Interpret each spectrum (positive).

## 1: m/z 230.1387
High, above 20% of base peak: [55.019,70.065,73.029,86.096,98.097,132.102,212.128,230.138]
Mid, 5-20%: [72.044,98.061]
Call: Composition C11H20NO4+; not identified further. Retention 0.9 min.
Annotated peaks: 55.019 C3H3O+ | 70.065 C4H8N+ | 72.044 C3H6NO+ | 73.029 C3H5O2+ | 86.096 C5H12N+ | 98.061 C5H8NO+ | 98.097 C6H12N+ | 132.102 C6H14NO2+ | 212.128 C11H18NO3+ | 230.138 C11H20NO4+ precursor

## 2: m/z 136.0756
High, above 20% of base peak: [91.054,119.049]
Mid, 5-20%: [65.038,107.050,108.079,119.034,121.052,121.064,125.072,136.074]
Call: Composition C8H10NO+; not identified further. Retention 0.9 min.
Annotated peaks: 65.038 C5H5+ | 91.054 C7H7+ | 107.050 C7H7O+ | 119.049 C8H7O+ | 121.052 C7H7NO+•

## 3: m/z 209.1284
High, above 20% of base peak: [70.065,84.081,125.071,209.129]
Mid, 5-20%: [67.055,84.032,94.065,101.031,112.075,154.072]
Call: Composition C11H17N2O2+; not identified further. Retention 0.9 min.
Annotated peaks: 70.065 C4H8N+ | 84.081 C5H10N+ | 94.065 C6H8N+ | 112.075 C6H10NO+ | 125.071 C6H9N2O+ | 209.129 C11H17N2O2+ precursor

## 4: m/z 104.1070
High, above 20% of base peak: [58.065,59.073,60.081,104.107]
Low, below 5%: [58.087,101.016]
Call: Composition C5H14NO+; not identified further. Likely class: Organonitrogen compounds. Retention 0.6 min.
Annotated peaks: 58.065 C3H8N+ | 60.081 C3H10N+ | 104.107 C5H14NO+ precursor

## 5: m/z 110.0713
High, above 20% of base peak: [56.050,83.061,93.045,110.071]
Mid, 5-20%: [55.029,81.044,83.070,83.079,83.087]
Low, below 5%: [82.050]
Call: Composition C5H8N3+; not identified further. Possibly formed in the source. Retention 0.8 min.
Annotated peaks: 55.029 C2H3N2+ | 56.050 C3H6N+ | 81.044 C4H5N2+ | 83.061 C4H7N2+ | 93.045 C5H5N2+ | 110.071 C5H8N3+ precursor

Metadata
Organism or sample type: Bacillus subtilis
Mass spectrometer: 6545 Q-TOF LC/MS
Preparation in this study: Culture extracts analysed by LC-MS/MS on an Agilent 6545 Q-TOF.
Sample: strain: NCIB 3610
Title: Bacillus subtilis 3610 TTC induction preliminary results v1
